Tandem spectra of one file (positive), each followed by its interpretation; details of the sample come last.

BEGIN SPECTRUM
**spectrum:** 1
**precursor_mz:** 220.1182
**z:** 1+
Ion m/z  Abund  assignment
97.0648  15  C6H9O+
109.0649  5  C7H9O+
113.0961  4  C7H13O+
121.0647  5
125.0597  100  C7H9O2+
125.0959  4
132.1019  3
139.0753  8  C8H11O2+
149.0598  15  C9H9O2+
155.1067  9
167.0703  89  C9H11O3+
167.1066  4
185.0808  70  C9H13O4+
END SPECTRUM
Ion C9H18NO5+, likely [M+NH4]+ of C9H14O5; structure open. Elutes at 2.5 min.

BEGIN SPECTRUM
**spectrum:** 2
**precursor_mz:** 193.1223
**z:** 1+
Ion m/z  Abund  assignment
91.0542  12  C7H7+
93.0699  53  C7H9+
95.0492  11  C6H7O+
95.0856  34  C7H11+
105.0699  32  C8H9+
107.0855  23  C8H11+
109.0648  10  C7H9O+
109.1012  35  C8H13+
119.0855  31  C9H11+
121.0648  14
121.1012  6
123.0804  27
125.0597  13  C7H9O2+
131.0854  9  C10H11+
133.0647  10  C9H9O+
133.1011  43
135.0804  83
147.0804  40  C10H11O+
147.1168  49  C11H15+
149.0961  16
151.0752  6  C9H11O2+
151.1118  59  C10H15O+
157.1012  17  C12H13+
160.0881  8
165.0909  15  C10H13O2+
175.0755  9
175.1116  100  C12H15O+
193.1221  57  C12H17O2+ precursor
END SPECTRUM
Composition C12H17O2+; not identified further. Elutes at 2.5 min.

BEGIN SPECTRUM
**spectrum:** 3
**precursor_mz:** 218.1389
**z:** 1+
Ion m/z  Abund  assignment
95.0855  23  C7H11+
99.0441  9  C5H7O2+
99.0804  4
103.0390  9  C4H7O3+
119.0855  11  C9H11+
121.1012  4
123.0804  100
125.0597  4
137.0960  7  C9H13O+
155.1066  4  C9H15O2+
165.0910  18  C10H13O2+
183.1015  85  C10H15O3+
201.1122  6  C10H17O4+
END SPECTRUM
Composition C10H20NO4+; not identified further. Elutes at 2.6 min.

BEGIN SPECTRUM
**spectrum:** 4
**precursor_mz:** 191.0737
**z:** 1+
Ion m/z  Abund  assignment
95.0855  5  C7H11+
123.0804  8
145.0681  14  C7H13OS+
155.0525  6  C8H11OS+
173.0631  100  C8H13O2S+
191.0733  14  C8H15O3S+ precursor
END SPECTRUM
Ion C8H15O3S+, likely [M+H]+ of C8H14O3S; structure open. Elutes at 2.6 min.

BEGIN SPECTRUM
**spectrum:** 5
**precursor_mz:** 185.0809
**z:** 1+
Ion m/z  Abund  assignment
79.0544  3  C6H7+
85.0649  6
93.0699  4  C7H9+
97.0648  11  C6H9O+
107.0855  5
109.0648  6  C7H9O+
111.0804  16  C7H11O+
121.0648  8
125.0597  100  C7H9O2+
125.0958  7
135.0440  5  C8H7O2+
139.0753  17  C8H11O2+
139.1116  3
149.0597  6  C9H9O2+
149.0960  3
167.0702  9  C9H11O3+
167.1066  6
END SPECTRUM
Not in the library, but it fragments like Papyracillic acid A (C=C1C(C)C(C)(O)OC12OC(=O)C=C2OC) offset by -42.0106 = -C2H2O. (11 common, 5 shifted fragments) Formula C9H12O4, [M+H]+. The formula is firmer than the structure. Elutes at 2.7 min.

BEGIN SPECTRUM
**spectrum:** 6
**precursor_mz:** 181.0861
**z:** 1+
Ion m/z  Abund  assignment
79.0544  7  C6H7+
83.0492  5  C5H7O+
91.0542  19  C7H7+
93.0699  30  C7H9+
95.0491  55  C6H7O+
97.0648  6  C6H9O+
99.0441  100  C5H7O2+
107.0491  4  C7H7O+
107.0855  20  C8H11+
109.0648  12  C7H9O+
111.0440  9  C6H7O2+
111.0804  12  C7H11O+
117.0698  14  C9H9+
119.0491  7  C8H7O+
120.0809  6
121.0648  29
121.0841  19
121.1011  5
123.0440  40  C7H7O2+
123.0803  6
135.0804  100
137.0596  11  C8H9O2+
139.0753  29  C8H11O2+
139.0940  5
145.0647  5  C10H9O+
153.0913  5  C9H13O2+
163.0753  91  C10H11O2+
181.0856  53  C10H13O3+ precursor
END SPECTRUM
Composition C10H13O3+; not identified further. Elutes at 2.4 min.

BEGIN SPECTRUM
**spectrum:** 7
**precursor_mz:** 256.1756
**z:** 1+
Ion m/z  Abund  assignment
89.0597  100  C4H9O2+ (*CCOCCO)
133.0858  71
151.0965  7  C6H15O4+ (*OCCOCCOCCO)
177.1120  11  C8H17O4+ (*CCOCCOCCOCCO)
195.1226  5  C8H19O5+ (*OCCOCCOCCOCCO)
239.1488  75  C10H23O6+
END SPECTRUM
pentaethylene glycol, OCCOCCOCCOCCOCCO; C10H22O6, [M+NH4]+. No standard was run. Likely class: Organooxygen compounds. Elutes at 2.5 min.
Chance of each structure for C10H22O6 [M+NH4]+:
- pentaethylene glycol, OCCOCCOCCOCCOCCO 0.91
- not listed 0.09

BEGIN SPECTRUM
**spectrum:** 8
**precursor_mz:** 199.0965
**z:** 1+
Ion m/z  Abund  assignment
93.0699  14  C7H9+
95.0492  100  C6H7O+
99.0441  4  C5H7O2+
99.0804  15  C6H11O+
107.0855  7  C8H11+
109.0648  29  C7H9O+
111.0804  8  C7H11O+
113.0597  4
121.0648  5
123.0440  7  C7H7O2+
127.0753  6  C7H11O2+
135.0804  14
139.0753  10  C8H11O2+
141.0545  9  C7H9O3+
153.0530  5
153.0910  36  C9H13O2+
163.0753  7  C10H11O2+
181.0857  7  C10H13O3+
199.0962  12  C10H15O4+ precursor
END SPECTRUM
Ion C10H15O4+, likely [M+H]+ of C10H14O4; structure open. Elutes at 2.5 min.

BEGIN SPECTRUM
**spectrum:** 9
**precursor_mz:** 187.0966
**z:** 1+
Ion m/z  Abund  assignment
79.0544  6  C6H7+
81.0700  66  C6H9+
95.0855  18  C7H11+
97.0647  10  C6H9O+
99.0440  4
99.0803  41  C6H11O+
109.0647  38  C7H9O+
111.0439  6  C6H7O2+
123.0803  31
127.0752  28  C7H11O2+
141.0908  100  C8H13O2+
151.0752  11  C9H11O2+
169.0858  19  C9H13O3+
END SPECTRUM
Composition C9H15O4+; not identified further. Elutes at 2.4 min.

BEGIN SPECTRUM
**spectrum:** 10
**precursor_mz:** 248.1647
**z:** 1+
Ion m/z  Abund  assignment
88.0216  1
95.0490  1  C6H7O+
99.0440  2  C5H7O2+
101.0597  2  C5H9O2+
109.0646  1  C7H9O+
116.0528  2
123.0804  1
125.0597  3  C7H9O2+
135.0802  1
139.0391  1
141.0548  2
148.1119  2  C10H14N+
149.0958  1
153.0546  1
153.0912  3  C9H13O2+
155.0705  2
167.0703  2
167.1068  3  C10H15O2+
170.0811  2
177.0911  1  C11H13O2+
195.0653  2
195.1016  5
206.1170  1  C12H16NO2+
213.0766  2
213.1120  4
230.1197  2
230.1540  12  C15H20NO+
248.1642  100  C15H22NO2+ precursor
END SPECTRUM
Composition C15H22NO2+; not identified further. Elutes at 2.4 min.

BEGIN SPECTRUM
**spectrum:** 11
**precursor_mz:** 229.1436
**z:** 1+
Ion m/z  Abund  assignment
81.0701  5  C6H9+
93.0699  18  C7H9+
95.0491  8  C6H7O+
95.0855  8  C7H11+
97.0648  4  C6H9O+
99.0441  19  C5H7O2+
105.0699  11  C8H9+
107.0856  6  C8H11+
109.0649  16  C7H9O+
111.0804  5  C7H11O+
114.0914  12
115.0947  13
116.0969  7
123.0804  13
133.1012  100
135.0804  25
137.0597  5
151.0755  9  C9H11O2+
151.1117  9  C10H15O+
153.0548  9
165.0910  13  C10H13O2+
175.1118  65  C12H15O+
179.0703  4
193.0864  7
193.1224  68  C12H17O2+
197.0809  6
211.0972  6
211.1328  16  C12H19O3+
END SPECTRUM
Ion C12H21O4+, likely [M+H]+ of C12H20O4; structure open. Elutes at 2.7 min.

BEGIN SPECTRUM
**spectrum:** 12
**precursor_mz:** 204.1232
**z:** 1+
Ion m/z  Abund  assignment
81.0700  35  C6H9+
95.0855  7  C7H11+
97.0647  3
99.0804  16  C6H11O+
109.0648  31  C7H9O+
123.0804  15
127.0753  23  C7H11O2+
141.0909  100  C8H13O2+
151.0753  11  C9H11O2+
169.0858  74  C9H13O3+
187.0964  33  C9H15O4+
END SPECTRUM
Ion C9H18NO4+, likely [M+NH4]+ of C9H14O4; structure open. Elutes at 2.5 min.

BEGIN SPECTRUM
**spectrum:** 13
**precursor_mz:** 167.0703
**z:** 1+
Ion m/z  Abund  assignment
79.0544  11  C6H7+
81.0701  9  C6H9+
84.9598  28
85.0649  10  C5H9O+
91.0542  11  C7H7+
93.0699  18  C7H9+
95.0492  5  C6H7O+
95.0855  7  C7H11+
97.0284  9  C5H5O2+
97.0648  32  C6H9O+
102.9703  6
107.0491  5  C7H7O+
107.0855  14
109.0648  25  C7H9O+
111.0804  21  C7H11O+
121.0648  26
121.1011  6
123.0804  8
125.0597  100  C7H9O2+
125.0959  6
131.0855  5
135.0440  4
139.0753  16  C8H11O2+
149.0597  72  C9H9O2+
149.0959  7
167.0702  29  C9H11O3+ precursor
END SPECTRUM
Composition C9H11O3+; not identified further. Elutes at 2.7 min.

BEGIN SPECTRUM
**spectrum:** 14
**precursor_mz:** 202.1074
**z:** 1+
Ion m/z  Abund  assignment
97.0647  3
111.0804  5  C7H11O+
121.0648  7
125.0597  92  C7H9O2+
139.0753  15  C8H11O2+
149.0597  27  C9H9O2+
167.0702  100  C9H11O3+
185.0807  54  C9H13O4+
202.1069  8  C9H16NO4+ precursor
END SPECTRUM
Composition C9H16NO4+; not identified further. Elutes at 2.8 min.

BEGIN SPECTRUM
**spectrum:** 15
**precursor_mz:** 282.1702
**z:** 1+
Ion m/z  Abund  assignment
86.0965  6  C5H12N+
93.0699  1  C7H9+
99.0440  1  C5H7O2+
109.0648  1  C7H9O+
139.0751  2  C8H11O2+
149.0597  6  C9H9O2+
149.0960  1
163.0753  6  C10H11O2+
165.0910  1  C10H13O2+
167.0699  2  C9H11O3+
184.1332  1  C10H18NO2+
191.0701  11
191.1057  2
208.1332  1  C12H18NO2+
209.0809  11  C11H13O4+
218.0820  1
222.1476  2
236.0919  1
236.1288  1  C13H18NO3+
236.1648  1  C14H22NO2+
237.1235  1
246.1505  1
250.1447  1  C14H20NO3+
264.0851  3
264.1244  3
264.1619  4
265.1175  2
282.1705  100  C15H24NO4+ precursor
END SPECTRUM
Composition C15H24NO4+; not identified further. Elutes at 2.6 min.

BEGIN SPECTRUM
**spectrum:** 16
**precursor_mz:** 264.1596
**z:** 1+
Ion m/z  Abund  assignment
99.0441  3  C5H7O2+
109.0647  4  C7H9O+
118.0650  7  C8H8N+
120.0806  3  C8H10N+
123.0802  2
125.0599  3  C7H9O2+
141.0543  2  C7H9O3+
146.0963  2  C10H12N+
149.0599  2  C9H9O2+
151.0754  4  C9H11O2+
153.0545  3  C8H9O3+
163.0752  2  C10H11O2+
165.0908  4  C10H13O2+
169.0860  8  C9H13O3+
171.0652  3
179.0702  2  C10H11O3+
183.1015  6  C10H15O3+
188.1066  3  C12H14NO+
191.0700  2  C11H11O3+
193.0858  5  C11H13O3+
197.0807  6
204.1035  2
211.0965  10
228.1380  4  C15H18NO+
229.1071  7
246.1111  4
246.1489  43  C15H20NO2+
264.1597  100  C15H22NO3+ precursor
END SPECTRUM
Composition C15H22NO3+; not identified further. Elutes at 2.5 min.

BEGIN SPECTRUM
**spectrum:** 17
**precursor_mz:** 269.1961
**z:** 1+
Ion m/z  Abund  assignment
89.0598  37  C4H9O2+
117.0910  10  C6H13O2+
135.1015  100  C6H15O3+
251.0870  4
END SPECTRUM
Composition C12H29O6+; not identified further. Likely class: Organooxygen compounds. Elutes at 2.3 min.

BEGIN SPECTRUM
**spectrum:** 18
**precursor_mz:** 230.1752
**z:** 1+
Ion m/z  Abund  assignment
83.0493  3
85.0649  21  C5H9O+
86.0965  51  C5H12N+
114.0913  19  C6H12NO+
115.0754  6  C6H11O2+
116.1071  4  C6H14NO+
167.0703  3
195.1018  3
198.1488  100  C11H20NO2+
230.1751  54  C12H24NO3+ precursor
END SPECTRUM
Ion C12H24NO3+, likely [M+H]+ of C12H23NO3; structure open. Elutes at 2.8 min.

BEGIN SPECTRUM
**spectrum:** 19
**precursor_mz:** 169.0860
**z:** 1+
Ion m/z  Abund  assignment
79.0544  8  C6H7+
81.0700  45  C6H9+
85.0650  4  C5H9O+
93.0699  11  C7H9+
95.0491  11  C6H7O+
95.0855  31  C7H11+
97.0648  15  C6H9O+
99.0441  14  C5H7O2+
99.0804  21  C6H11O+
105.0699  7  C8H9+
107.0855  6  C8H11+
109.0648  95  C7H9O+
111.0441  24  C6H7O2+
111.0804  71  C7H11O+
113.0961  4
123.0804  61
127.0753  11  C7H11O2+
133.0648  3
141.0910  100  C8H13O2+
151.0755  30  C9H11O2+
151.1115  3
169.0859  18  C9H13O3+ precursor
END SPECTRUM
Composition C9H13O3+; not identified further. Elutes at 2.5 min.

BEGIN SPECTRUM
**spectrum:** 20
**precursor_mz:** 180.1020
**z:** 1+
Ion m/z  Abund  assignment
120.0808  97  C8H10N+
121.0886  3
138.0913  29  C8H12NO+
180.1018  100  C10H14NO2+ precursor
END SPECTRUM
Composition C10H14NO2+; not identified further. Elutes at 2.4 min.

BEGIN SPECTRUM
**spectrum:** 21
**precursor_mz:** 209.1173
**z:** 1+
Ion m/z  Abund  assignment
81.0697  3
91.0544  3
93.0700  6  C7H9+
95.0491  4  C6H7O+
99.0442  7  C5H7O2+
105.0371  8
105.0698  3
107.0856  6  C8H11+
109.0649  22  C7H9O+
119.0857  3  C9H11+
121.0650  4
121.1011  5
122.0728  4
123.0806  4
131.0856  6  C10H11+
135.0805  6
136.0750  2
145.1014  4
149.0606  4  C9H9O2+
149.0962  70
151.0755  19  C9H11O2+
163.0752  4  C10H11O2+
163.1116  9  C11H15O+
165.0659  4
166.0990  8  C10H14O2+•
167.1067  6  C10H15O2+
191.1052  6
209.1160  100  C12H17O3+ precursor
END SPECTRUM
Composition C12H17O3+; not identified further. Elutes at 2.3 min.

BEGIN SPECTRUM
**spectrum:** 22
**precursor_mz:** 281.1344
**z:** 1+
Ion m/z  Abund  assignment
88.0393  100  C3H6NO2+
89.0597  13  C4H9O2+
133.0858  7
195.1226  21  C8H19O5+
238.1284  4
249.1483  3
281.1382  6
END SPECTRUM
Ion C10H21N2O7+, likely [M+H]+ of C10H20N2O7; structure open. Likely class: Carboxylic acids and derivatives. Elutes at 2.7 min.
Chance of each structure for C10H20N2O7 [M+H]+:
- 2-[2-[2-(2-carbamoyloxyethoxy)ethoxy]ethoxy]ethyl carbamate, NC(=O)OCCOCCOCCOCCOC(N)=O 0.35
- NC(=O)NC(=O)OCCOCCOCCOCCO (in silico) 0.12
- not listed 0.53

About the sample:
Source given for the study: environmental samples
MS platform: Q Exactive
Preparation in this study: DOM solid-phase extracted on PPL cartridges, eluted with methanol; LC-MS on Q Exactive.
Sample: extract: PPL solid-phase extraction, methanol; setting: water depth 900 m; material: seawater dissolved organic matter (PPL extract)
Dataset: DOM - Patagonia Fjord
